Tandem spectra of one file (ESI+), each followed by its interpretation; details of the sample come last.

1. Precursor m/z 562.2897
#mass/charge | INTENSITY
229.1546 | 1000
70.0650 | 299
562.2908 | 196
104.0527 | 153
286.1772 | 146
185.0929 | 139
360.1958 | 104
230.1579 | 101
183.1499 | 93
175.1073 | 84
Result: C24H44N5O8S+; most likely C24H43N5O8S as [M+H]+. No structure assigned. Confidence 0.97. tR 4.5 min.
Peak formulas, by exact mass: 70.0650: C4H8N+; 104.0527: C4H10NS+; 175.1073: C7H15N2O3+; 562.2908: C24H44N5O8S+ (precursor)

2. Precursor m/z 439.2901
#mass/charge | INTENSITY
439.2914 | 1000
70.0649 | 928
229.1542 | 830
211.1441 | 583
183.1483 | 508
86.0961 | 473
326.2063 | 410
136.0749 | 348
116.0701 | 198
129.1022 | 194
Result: C22H39N4O5+; most likely C22H38N4O5 as [M+H]+. No structure assigned. Likely class: Polypeptides. Confidence 0.95. tR 4.5 min.
Peak formulas, by exact mass: 70.0649: C4H8N+; 86.0961: C5H12N+; 116.0701: C5H10NO2+; 129.1022: C6H13N2O+; 136.0749: C8H10NO+; 211.1441: C11H19N2O2+; 326.2063: C16H28N3O4+; 439.2914: C22H39N4O5+ (precursor)
Possible structures for C22H38N4O5 [M+H]+ (probability): CC(C)CC(N)C(=O)N1CCCC1C(=O)N1CCCC1C(=O)NC(CC(C)C)C(=O)O (0.04); CCC(C)C(NC(=O)C1CCCN1C(=O)C1CCCN1C(=O)C(N)CC(C)C)C(=O)O (in silico) (0.04); CCC(C)C(N)C(=O)N1CCCC1C(=O)N1CCCC1C(=O)NC(C(=O)O)C(C)CC (in silico) (0.03); CCC(C)C(N)C(=O)N1CCCC1C(=O)N1CCCC1C(=O)NC(CC(C)C)C(=O)O (in silico) (0.03); none of these (0.86)

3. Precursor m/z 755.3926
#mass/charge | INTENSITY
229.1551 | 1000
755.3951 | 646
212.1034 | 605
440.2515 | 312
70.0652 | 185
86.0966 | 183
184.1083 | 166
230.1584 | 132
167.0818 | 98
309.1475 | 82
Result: C33H55N8O12+; most likely C33H54N8O12 as [M+H]+. No structure assigned. Confidence 0.96. tR 4.9 min.
Peak formulas, by exact mass: 70.0652: C4H8N+; 86.0966: C5H12N+; 167.0818: C8H11N2O2+; 184.1083: C8H14N3O2+; 212.1034: C9H14N3O3+; 309.1475: C20H21O3+; 755.3951: C33H55N8O12+ (precursor)

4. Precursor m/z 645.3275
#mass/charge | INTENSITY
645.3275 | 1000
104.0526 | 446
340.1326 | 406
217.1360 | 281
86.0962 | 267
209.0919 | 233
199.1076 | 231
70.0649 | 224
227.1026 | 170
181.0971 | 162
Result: C28H49N6O9S+; most likely C28H48N6O9S as [M+H]+. No structure assigned. Likely class: Polypeptides. Confidence 0.90. tR 4.8 min.
Peak formulas, by exact mass: 70.0649: C4H8N+; 86.0962: C5H12N+; 104.0526: C4H10NS+; 181.0971: C9H13N2O2+; 199.1076: C9H15N2O3+; 209.0919: C10H13N2O3+; 217.1360: C10H21N2OS+; 645.3275: C28H49N6O9S+ (precursor)
Possible structures for C28H48N6O9S [M+H]+ (probability): CCC(C)C(NC(=O)C(CCSC)NC(=O)C1CCCN1C(=O)C(N)CCC(=O)O)C(=O)NCC(=O)NC(C(=O)O)C(C)C (0.30); CSCCC(NC(=O)C1CCCN1C(=O)C(N)CCC(=O)O)C(=O)NC(CC(C)C)C(=O)NCC(=O)NC(C(=O)O)C(C)C (in silico) (0.06); none of these (0.64)

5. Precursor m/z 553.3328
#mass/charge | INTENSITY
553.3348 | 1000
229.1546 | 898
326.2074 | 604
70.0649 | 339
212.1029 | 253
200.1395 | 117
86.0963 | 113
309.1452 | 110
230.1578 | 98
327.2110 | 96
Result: C26H45N6O7+; most likely C26H44N6O7 as [M+H]+. No structure assigned. Likely class: Polypeptides. Confidence 0.99. tR 4.5 min.
Peak formulas, by exact mass: 70.0649: C4H8N+; 86.0963: C5H12N+; 200.1395: C9H18N3O2+; 212.1029: C9H14N3O3+; 309.1452: C15H21N2O5+; 326.2074: C16H28N3O4+; 553.3348: C26H45N6O7+ (precursor)

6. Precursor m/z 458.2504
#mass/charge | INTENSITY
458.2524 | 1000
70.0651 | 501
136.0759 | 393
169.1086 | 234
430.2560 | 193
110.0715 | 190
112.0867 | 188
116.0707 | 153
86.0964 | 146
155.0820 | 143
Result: C22H32N7O4+; most likely C22H31N7O4 as [M+H]+. No structure assigned. Likely class: Carboxylic acids and derivatives. Confidence 0.92. tR 4.9 min.
Peak formulas, by exact mass: 70.0651: C4H8N+; 86.0964: C5H12N+; 110.0715: C5H8N3+; 112.0867: C5H10N3+; 116.0707: C5H10NO2+; 136.0759: C8H10NO+; 155.0820: C7H11N2O2+; 169.1086: C7H13N4O+; 430.2560: C21H32N7O3+ (loss of CO); 458.2524: C22H32N7O4+ (precursor)
Possible structures for C22H31N7O4 [M+H]+ (probability): N=C(N)NCCCC1NC(=O)C(Cc2ccccc2)NC(=O)C2CCCN2C(=O)CNC1=O (in silico) (0.07); N=C(N)NCCCC1NC(=O)CNC(=O)C(Cc2ccccc2)NC(=O)C2CCCN2C1=O (in silico) (0.03); none of these (0.90)

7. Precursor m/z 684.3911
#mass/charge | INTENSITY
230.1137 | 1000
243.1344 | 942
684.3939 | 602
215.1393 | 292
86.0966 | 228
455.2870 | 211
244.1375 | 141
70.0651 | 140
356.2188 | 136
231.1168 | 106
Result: C31H54N7O10+; most likely C31H53N7O10 as [M+H]+. No structure assigned. Likely class: Carboxylic acids and derivatives. Confidence 0.96. tR 4.7 min.
Peak formulas, by exact mass: 70.0651: C4H8N+; 86.0966: C5H12N+; 215.1393: C10H19N2O3+; 684.3939: C31H54N7O10+ (precursor)

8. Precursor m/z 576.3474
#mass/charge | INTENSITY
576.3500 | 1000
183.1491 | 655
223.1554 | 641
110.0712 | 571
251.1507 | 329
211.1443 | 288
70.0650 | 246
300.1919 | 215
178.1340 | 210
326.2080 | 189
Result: C28H46N7O6+; most likely C28H45N7O6 as [M+H]+. No structure assigned. Likely class: Polypeptides. Confidence 0.98. tR 4.7 min.
Peak formulas, by exact mass: 70.0650: C4H8N+; 110.0712: C5H8N3+; 178.1340: C10H16N3+; 211.1443: C11H19N2O2+; 223.1554: C11H19N4O+; 576.3500: C28H46N7O6+ (precursor)
Possible structures for C28H45N7O6 [M+H]+ (probability): CC(C)CC(NC(=O)C1CCCN1C(=O)C(CC(C)C)NC(=O)C(N)Cc1cnc[nH]1)C(=O)N1CCCC1C(=O)O (0.30); CC(C)CC(N)C(=O)NC(Cc1cnc[nH]1)C(=O)N1CCCC1C(=O)NC(CC(C)C)C(=O)N1CCCC1C(=O)O (in silico) (0.04); none of these (0.66)

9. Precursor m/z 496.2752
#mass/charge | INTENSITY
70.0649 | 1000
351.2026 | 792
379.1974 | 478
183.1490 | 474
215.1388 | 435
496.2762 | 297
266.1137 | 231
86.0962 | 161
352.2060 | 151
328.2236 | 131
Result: C23H38N5O7+; most likely C23H37N5O7 as [M+H]+. No structure assigned. Likely class: Polypeptides. Confidence 0.96. tR 4.8 min.
Peak formulas, by exact mass: 70.0649: C4H8N+; 86.0962: C5H12N+; 215.1388: C10H19N2O3+; 266.1137: C12H16N3O4+; 351.2026: C17H27N4O4+; 379.1974: C18H27N4O5+; 496.2762: C23H38N5O7+ (precursor)
Possible structures for C23H37N5O7 [M+H]+ (probability): CCC(C)C(NC(=O)C1CCCN1C(=O)CNC(=O)C1CCC(=O)N1)C(=O)NC(C(=O)O)C(C)C (in silico) (0.07); CC(C)CC(NC(=O)C1CCCN1C(=O)CNC(=O)C1CCC(=O)N1)C(=O)NC(C(=O)O)C(C)C (in silico) (0.04); none of these (0.89)

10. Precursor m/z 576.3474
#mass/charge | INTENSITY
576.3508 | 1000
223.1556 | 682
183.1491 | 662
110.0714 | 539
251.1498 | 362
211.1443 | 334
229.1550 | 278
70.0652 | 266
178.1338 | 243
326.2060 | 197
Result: C28H46N7O6+; most likely C28H45N7O6 as [M+H]+. No structure assigned. Likely class: Polypeptides. Confidence 0.97. tR 4.7 min.
Peak formulas, by exact mass: 70.0652: C4H8N+; 110.0714: C5H8N3+; 178.1338: C10H16N3+; 211.1443: C11H19N2O2+; 223.1556: C11H19N4O+; 251.1498: C12H19N4O2+; 326.2060: C16H28N3O4+; 576.3508: C28H46N7O6+ (precursor)
Possible structures for C28H45N7O6 [M+H]+ (probability): CC(C)CC(NC(=O)C1CCCN1C(=O)C(CC(C)C)NC(=O)C(N)Cc1cnc[nH]1)C(=O)N1CCCC1C(=O)O (0.30); CC(C)CC(N)C(=O)NC(Cc1cnc[nH]1)C(=O)N1CCCC1C(=O)NC(CC(C)C)C(=O)N1CCCC1C(=O)O (in silico) (0.04); none of these (0.66)

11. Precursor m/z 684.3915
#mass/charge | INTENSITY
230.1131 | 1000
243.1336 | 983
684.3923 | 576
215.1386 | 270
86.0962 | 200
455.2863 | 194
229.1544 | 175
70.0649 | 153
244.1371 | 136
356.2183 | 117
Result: C31H54N7O10+; most likely C31H53N7O10 as [M+H]+. No structure assigned. Likely class: Carboxylic acids and derivatives. Confidence 0.94. tR 4.6 min.
Peak formulas, by exact mass: 70.0649: C4H8N+; 86.0962: C5H12N+; 215.1386: C10H19N2O3+; 230.1131: C9H16N3O4+; 243.1336: C11H19N2O4+; 455.2863: C22H39N4O6+; 684.3923: C31H54N7O10+ (precursor)

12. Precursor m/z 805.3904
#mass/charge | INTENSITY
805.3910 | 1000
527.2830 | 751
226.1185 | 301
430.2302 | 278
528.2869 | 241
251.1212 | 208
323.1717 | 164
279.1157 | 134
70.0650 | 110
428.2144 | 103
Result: C37H57N8O10S+; most likely C37H56N8O10S as [M+H]+. No structure assigned. Confidence 0.90. tR 4.7 min.
Peak formulas, by exact mass: 70.0650: C4H8N+; 226.1185: C10H16N3O3+; 805.3910: C37H57N8O10S+ (precursor)
Possible structures for C37H56N8O10S [M+H]+ (probability): CSCCC(N)C(=O)NC(Cc1ccccc1)C(=O)N1CCCC1C(=O)N1CCCC1C(=O)NC(CCC(N)=O)C(=O)NC(CO)C(=O)NC(C(=O)O)C(C)C (in silico) (0.19); none of these (0.81)

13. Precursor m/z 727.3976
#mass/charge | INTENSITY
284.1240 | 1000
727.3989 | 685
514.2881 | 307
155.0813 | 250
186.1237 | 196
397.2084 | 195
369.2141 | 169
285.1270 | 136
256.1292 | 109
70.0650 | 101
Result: C32H55N8O11+; most likely C32H54N8O11 as [M+H]+. No structure assigned. Likely class: Carboxylic acids and derivatives. Confidence 0.91. tR 4.6 min.
Peak formulas, by exact mass: 70.0650: C4H8N+; 155.0813: C7H11N2O2+; 186.1237: C8H16N3O2+; 369.2141: C18H25N8O+; 727.3989: C32H55N8O11+ (precursor)
Possible structures for C32H54N8O11 [M+H]+ (probability): CCC(C)C(NC(=O)C(CCC(=O)O)NC(=O)CNC(=O)C1CCCN1C(=O)C(NC(=O)C(N)CC(N)=O)C(C)C)C(=O)NC(C(=O)O)C(C)C (in silico) (0.08); CC(C)CC(NC(=O)C(CCC(=O)O)NC(=O)CNC(=O)C1CCCN1C(=O)C(NC(=O)C(N)CC(N)=O)C(C)C)C(=O)NC(C(=O)O)C(C)C (in silico) (0.03); none of these (0.89)

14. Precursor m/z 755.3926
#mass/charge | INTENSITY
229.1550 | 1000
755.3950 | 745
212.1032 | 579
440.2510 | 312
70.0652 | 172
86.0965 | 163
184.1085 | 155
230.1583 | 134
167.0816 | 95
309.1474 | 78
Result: C33H55N8O12+; most likely C33H54N8O12 as [M+H]+. No structure assigned. Confidence 0.96. tR 4.9 min.
Peak formulas, by exact mass: 70.0652: C4H8N+; 86.0965: C5H12N+; 167.0816: C8H11N2O2+; 184.1085: C8H14N3O2+; 212.1032: C9H14N3O3+; 309.1474: C20H21O3+; 755.3950: C33H55N8O12+ (precursor)

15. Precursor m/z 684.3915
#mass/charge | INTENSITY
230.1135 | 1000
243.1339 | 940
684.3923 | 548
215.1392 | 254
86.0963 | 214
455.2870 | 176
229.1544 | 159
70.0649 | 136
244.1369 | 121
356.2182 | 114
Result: C31H54N7O10+; most likely C31H53N7O10 as [M+H]+. No structure assigned. Likely class: Carboxylic acids and derivatives. Confidence 0.94. tR 4.6 min.
Peak formulas, by exact mass: 70.0649: C4H8N+; 86.0963: C5H12N+; 215.1392: C10H19N2O3+; 684.3923: C31H54N7O10+ (precursor)

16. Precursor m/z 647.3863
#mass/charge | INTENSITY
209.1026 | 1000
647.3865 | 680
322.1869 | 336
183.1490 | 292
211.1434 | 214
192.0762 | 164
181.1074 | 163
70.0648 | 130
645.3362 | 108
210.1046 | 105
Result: C31H51N8O7+; most likely C31H50N8O7 as [M+H]+. No structure assigned. Likely class: Polypeptides. Confidence 0.95. tR 4.6 min.
Peak formulas, by exact mass: 70.0648: C4H8N+; 192.0762: C9H10N3O2+; 209.1026: C9H13N4O2+; 211.1434: C11H19N2O2+; 322.1869: C15H24N5O3+; 647.3865: C31H51N8O7+ (precursor)

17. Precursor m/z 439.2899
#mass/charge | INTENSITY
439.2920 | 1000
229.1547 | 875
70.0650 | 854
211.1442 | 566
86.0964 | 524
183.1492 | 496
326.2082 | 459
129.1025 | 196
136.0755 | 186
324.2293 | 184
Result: C22H39N4O5+; most likely C22H38N4O5 as [M+H]+. No structure assigned. Likely class: Polypeptides. Confidence 0.95. tR 4.5 min.
Peak formulas, by exact mass: 70.0650: C4H8N+; 86.0964: C5H12N+; 129.1025: C6H13N2O+; 136.0755: C8H10NO+; 211.1442: C11H19N2O2+; 439.2920: C22H39N4O5+ (precursor)
Possible structures for C22H38N4O5 [M+H]+ (probability): CC(C)CC(N)C(=O)N1CCCC1C(=O)N1CCCC1C(=O)NC(CC(C)C)C(=O)O (0.04); CCC(C)C(NC(=O)C1CCCN1C(=O)C1CCCN1C(=O)C(N)CC(C)C)C(=O)O (in silico) (0.04); CCC(C)C(N)C(=O)N1CCCC1C(=O)N1CCCC1C(=O)NC(C(=O)O)C(C)CC (in silico) (0.03); CCC(C)C(N)C(=O)N1CCCC1C(=O)N1CCCC1C(=O)NC(CC(C)C)C(=O)O (in silico) (0.03); none of these (0.86)

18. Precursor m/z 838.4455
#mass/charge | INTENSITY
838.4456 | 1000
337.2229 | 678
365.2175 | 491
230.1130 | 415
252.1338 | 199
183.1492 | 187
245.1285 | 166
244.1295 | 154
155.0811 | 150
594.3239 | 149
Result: C41H60N9O10+; most likely C41H59N9O10 as [M+H]+. No structure assigned. Likely class: Peptidomimetics. Confidence 0.90. tR 4.6 min.
Peak formulas, by exact mass: 155.0811: C7H11N2O2+; 230.1130: C9H16N3O4+; 245.1285: C14H17N2O2+; 252.1338: C12H18N3O3+; 337.2229: C17H29N4O3+; 838.4456: C41H60N9O10+ (precursor)
Possible structures for C41H59N9O10 [M+H]+ (probability): CCC(C)C(NC(=O)C1CCCN1C(=O)CNC(=O)C1CCCN1C(=O)C(Cc1ccccc1)NC(=O)C1CCCN1)C(=O)N1CCCC1C(=O)NC(CC(N)=O)C(=O)O (0.43); CC(C)CC(NC(=O)C1CCCN1C(=O)CNC(=O)C1CCCN1C(=O)C(Cc1ccccc1)NC(=O)C1CCCN1)C(=O)N1CCCC1C(=O)NC(CC(N)=O)C(=O)O (in silico) (0.03); none of these (0.54)

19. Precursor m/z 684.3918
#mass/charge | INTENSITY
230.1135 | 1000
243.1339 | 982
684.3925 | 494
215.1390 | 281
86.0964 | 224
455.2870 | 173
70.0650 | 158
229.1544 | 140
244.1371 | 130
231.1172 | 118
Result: C31H54N7O10+; most likely C31H53N7O10 as [M+H]+. No structure assigned. Likely class: Carboxylic acids and derivatives. Confidence 0.94. tR 4.6 min.
Peak formulas, by exact mass: 70.0650: C4H8N+; 86.0964: C5H12N+; 215.1390: C10H19N2O3+; 684.3925: C31H54N7O10+ (precursor)

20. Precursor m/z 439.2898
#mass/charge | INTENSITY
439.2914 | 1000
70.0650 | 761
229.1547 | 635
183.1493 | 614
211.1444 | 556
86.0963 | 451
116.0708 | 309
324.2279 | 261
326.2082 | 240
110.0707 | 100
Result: C22H39N4O5+; most likely C22H38N4O5 as [M+H]+. No structure assigned. Likely class: Polypeptides. Confidence 0.96. tR 4.7 min.
Peak formulas, by exact mass: 70.0650: C4H8N+; 86.0963: C5H12N+; 110.0707: C5H8N3+; 116.0708: C5H10NO2+; 211.1444: C11H19N2O2+; 324.2279: C17H30N3O3+; 439.2914: C22H39N4O5+ (precursor)
Possible structures for C22H38N4O5 [M+H]+ (probability): CC(C)CC(N)C(=O)N1CCCC1C(=O)N1CCCC1C(=O)NC(CC(C)C)C(=O)O (0.04); CCC(C)C(NC(=O)C1CCCN1C(=O)C1CCCN1C(=O)C(N)CC(C)C)C(=O)O (in silico) (0.04); CCC(C)C(N)C(=O)N1CCCC1C(=O)N1CCCC1C(=O)NC(C(=O)O)C(C)CC (in silico) (0.03); CCC(C)C(N)C(=O)N1CCCC1C(=O)N1CCCC1C(=O)NC(CC(C)C)C(=O)O (in silico) (0.03); none of these (0.86)

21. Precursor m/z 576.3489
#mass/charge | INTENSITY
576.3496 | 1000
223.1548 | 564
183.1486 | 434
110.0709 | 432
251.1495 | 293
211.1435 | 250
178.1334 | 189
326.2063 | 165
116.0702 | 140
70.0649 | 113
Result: C28H46N7O6+; most likely C28H45N7O6 as [M+H]+. No structure assigned. Likely class: Polypeptides. Confidence 0.99. tR 4.5 min.
Peak formulas, by exact mass: 70.0649: C4H8N+; 110.0709: C5H8N3+; 116.0702: C5H10NO2+; 178.1334: C10H16N3+; 211.1435: C11H19N2O2+; 223.1548: C11H19N4O+; 251.1495: C12H19N4O2+; 326.2063: C16H28N3O4+; 576.3496: C28H46N7O6+ (precursor)
Possible structures for C28H45N7O6 [M+H]+ (probability): CC(C)CC(NC(=O)C1CCCN1C(=O)C(CC(C)C)NC(=O)C(N)Cc1cnc[nH]1)C(=O)N1CCCC1C(=O)O (0.30); CC(C)CC(N)C(=O)NC(Cc1cnc[nH]1)C(=O)N1CCCC1C(=O)NC(CC(C)C)C(=O)N1CCCC1C(=O)O (in silico) (0.04); none of these (0.66)

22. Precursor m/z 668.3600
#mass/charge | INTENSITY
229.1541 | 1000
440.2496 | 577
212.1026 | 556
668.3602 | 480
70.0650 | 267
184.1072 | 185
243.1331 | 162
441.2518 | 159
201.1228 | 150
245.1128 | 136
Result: C30H50N7O10+; most likely C30H49N7O10 as [M+H]+. No structure assigned. Likely class: Peptidomimetics. Confidence 0.96. tR 4.8 min.
Peak formulas, by exact mass: 70.0650: C4H8N+; 184.1072: C8H14N3O2+; 201.1228: C9H17N2O3+; 212.1026: C9H14N3O3+; 243.1331: C11H19N2O4+; 245.1128: C10H17N2O5+; 668.3602: C30H50N7O10+ (precursor)

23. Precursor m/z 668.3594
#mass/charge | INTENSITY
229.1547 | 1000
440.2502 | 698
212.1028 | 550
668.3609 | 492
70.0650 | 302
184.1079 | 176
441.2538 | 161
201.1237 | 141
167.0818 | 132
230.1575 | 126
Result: C30H50N7O10+; most likely C30H49N7O10 as [M+H]+. No structure assigned. Likely class: Peptidomimetics. Confidence 0.97. tR 4.8 min.
Peak formulas, by exact mass: 70.0650: C4H8N+; 167.0818: C8H11N2O2+; 184.1079: C8H14N3O2+; 201.1237: C9H17N2O3+; 212.1028: C9H14N3O3+; 440.2502: C20H34N5O6+; 668.3609: C30H50N7O10+ (precursor)

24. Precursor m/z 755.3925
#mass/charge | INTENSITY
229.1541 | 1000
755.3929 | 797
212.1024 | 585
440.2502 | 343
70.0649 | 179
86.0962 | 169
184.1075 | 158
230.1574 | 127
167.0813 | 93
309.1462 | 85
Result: C33H55N8O12+; most likely C33H54N8O12 as [M+H]+. No structure assigned. Confidence 0.96. tR 4.8 min.
Peak formulas, by exact mass: 70.0649: C4H8N+; 86.0962: C5H12N+; 167.0813: C8H11N2O2+; 184.1075: C8H14N3O2+; 212.1024: C9H14N3O3+; 309.1462: C16H17N6O+; 440.2502: C20H34N5O6+; 755.3929: C33H55N8O12+ (precursor)

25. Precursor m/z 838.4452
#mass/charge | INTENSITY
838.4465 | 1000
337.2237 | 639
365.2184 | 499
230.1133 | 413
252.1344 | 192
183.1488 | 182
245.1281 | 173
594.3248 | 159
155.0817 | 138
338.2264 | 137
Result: C41H60N9O10+; most likely C41H59N9O10 as [M+H]+. No structure assigned. Likely class: Peptidomimetics. Confidence 0.90. tR 4.6 min.
Peak formulas, by exact mass: 155.0817: C7H11N2O2+; 230.1133: C9H16N3O4+; 245.1281: C14H17N2O2+; 252.1344: C12H18N3O3+; 337.2237: C17H29N4O3+; 838.4465: C41H60N9O10+ (precursor)
Possible structures for C41H59N9O10 [M+H]+ (probability): CCC(C)C(NC(=O)C1CCCN1C(=O)CNC(=O)C1CCCN1C(=O)C(Cc1ccccc1)NC(=O)C1CCCN1)C(=O)N1CCCC1C(=O)NC(CC(N)=O)C(=O)O (0.43); CC(C)CC(NC(=O)C1CCCN1C(=O)CNC(=O)C1CCCN1C(=O)C(Cc1ccccc1)NC(=O)C1CCCN1)C(=O)N1CCCC1C(=O)NC(CC(N)=O)C(=O)O (in silico) (0.03); none of these (0.54)

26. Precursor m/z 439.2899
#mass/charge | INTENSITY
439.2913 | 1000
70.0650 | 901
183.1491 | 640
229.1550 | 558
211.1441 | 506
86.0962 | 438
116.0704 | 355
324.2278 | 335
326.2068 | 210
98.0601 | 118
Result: C22H39N4O5+; most likely C22H38N4O5 as [M+H]+. No structure assigned. Likely class: Polypeptides. Confidence 0.95. tR 4.8 min.
Peak formulas, by exact mass: 70.0650: C4H8N+; 86.0962: C5H12N+; 98.0601: C5H8NO+; 116.0704: C5H10NO2+; 211.1441: C11H19N2O2+; 324.2278: C17H30N3O3+; 326.2068: C16H28N3O4+; 439.2913: C22H39N4O5+ (precursor)
Possible structures for C22H38N4O5 [M+H]+ (probability): CC(C)CC(N)C(=O)N1CCCC1C(=O)N1CCCC1C(=O)NC(CC(C)C)C(=O)O (0.04); CCC(C)C(NC(=O)C1CCCN1C(=O)C1CCCN1C(=O)C(N)CC(C)C)C(=O)O (in silico) (0.04); CCC(C)C(N)C(=O)N1CCCC1C(=O)N1CCCC1C(=O)NC(C(=O)O)C(C)CC (in silico) (0.03); CCC(C)C(N)C(=O)N1CCCC1C(=O)N1CCCC1C(=O)NC(CC(C)C)C(=O)O (in silico) (0.03); none of these (0.86)

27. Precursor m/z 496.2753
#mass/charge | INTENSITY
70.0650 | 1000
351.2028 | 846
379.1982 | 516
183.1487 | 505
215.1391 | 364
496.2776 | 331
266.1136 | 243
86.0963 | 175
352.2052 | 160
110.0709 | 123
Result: C23H38N5O7+; most likely C23H37N5O7 as [M+H]+. No structure assigned. Likely class: Polypeptides. Confidence 0.97. tR 4.8 min.
Peak formulas, by exact mass: 70.0650: C4H8N+; 86.0963: C5H12N+; 110.0709: C5H8N3+; 215.1391: C10H19N2O3+; 266.1136: C12H16N3O4+; 351.2028: C17H27N4O4+; 496.2776: C23H38N5O7+ (precursor)
Possible structures for C23H37N5O7 [M+H]+ (probability): CCC(C)C(NC(=O)C1CCCN1C(=O)CNC(=O)C1CCC(=O)N1)C(=O)NC(C(=O)O)C(C)C (in silico) (0.07); CC(C)CC(NC(=O)C1CCCN1C(=O)CNC(=O)C1CCC(=O)N1)C(=O)NC(C(=O)O)C(C)C (in silico) (0.04); none of these (0.89)

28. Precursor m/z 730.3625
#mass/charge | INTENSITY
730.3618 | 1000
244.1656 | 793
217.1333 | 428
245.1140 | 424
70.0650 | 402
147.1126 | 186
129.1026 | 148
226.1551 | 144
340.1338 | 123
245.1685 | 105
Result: Best formula C38H45F2N9O4 as [M+H]+; not identified further. tR 4.8 min.
Peak formulas, by exact mass: 70.0650: C4H8N+; 129.1026: C6H13N2O+; 147.1126: C6H15N2O2+; 244.1656: C11H22N3O3+; 730.3618: C38H46F2N9O4+ (precursor)

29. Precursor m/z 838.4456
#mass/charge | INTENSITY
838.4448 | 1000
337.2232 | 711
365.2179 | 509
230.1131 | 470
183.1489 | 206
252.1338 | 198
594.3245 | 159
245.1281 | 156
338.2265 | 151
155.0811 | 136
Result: C41H60N9O10+; most likely C41H59N9O10 as [M+H]+. No structure assigned. Likely class: Peptidomimetics. Confidence 0.90. tR 4.8 min.
Peak formulas, by exact mass: 155.0811: C7H11N2O2+; 230.1131: C9H16N3O4+; 245.1281: C14H17N2O2+; 252.1338: C12H18N3O3+; 337.2232: C17H29N4O3+; 838.4448: C41H60N9O10+ (precursor)
Possible structures for C41H59N9O10 [M+H]+ (probability): CCC(C)C(NC(=O)C1CCCN1C(=O)CNC(=O)C1CCCN1C(=O)C(Cc1ccccc1)NC(=O)C1CCCN1)C(=O)N1CCCC1C(=O)NC(CC(N)=O)C(=O)O (0.43); CC(C)CC(NC(=O)C1CCCN1C(=O)CNC(=O)C1CCCN1C(=O)C(Cc1ccccc1)NC(=O)C1CCCN1)C(=O)N1CCCC1C(=O)NC(CC(N)=O)C(=O)O (in silico) (0.03); none of these (0.54)

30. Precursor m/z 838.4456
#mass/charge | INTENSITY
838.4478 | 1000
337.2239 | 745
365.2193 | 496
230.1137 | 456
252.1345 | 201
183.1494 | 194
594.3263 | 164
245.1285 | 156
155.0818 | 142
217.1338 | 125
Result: C41H60N9O10+; most likely C41H59N9O10 as [M+H]+. No structure assigned. Likely class: Peptidomimetics. Confidence 0.90. tR 4.9 min.
Peak formulas, by exact mass: 155.0818: C7H11N2O2+; 217.1338: C13H17N2O+; 245.1285: C14H17N2O2+; 252.1345: C12H18N3O3+; 365.2193: C19H25N8+; 838.4478: C41H60N9O10+ (precursor)
Possible structures for C41H59N9O10 [M+H]+ (probability): CCC(C)C(NC(=O)C1CCCN1C(=O)CNC(=O)C1CCCN1C(=O)C(Cc1ccccc1)NC(=O)C1CCCN1)C(=O)N1CCCC1C(=O)NC(CC(N)=O)C(=O)O (0.43); CC(C)CC(NC(=O)C1CCCN1C(=O)CNC(=O)C1CCCN1C(=O)C(Cc1ccccc1)NC(=O)C1CCCN1)C(=O)N1CCCC1C(=O)NC(CC(N)=O)C(=O)O (in silico) (0.03); none of these (0.54)

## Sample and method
Instrument: impact
Medium: LB
Extract: solid-phase extraction
Run type: medium control
Time: 24 h
Data set: Burkholderia trimethoprim LB
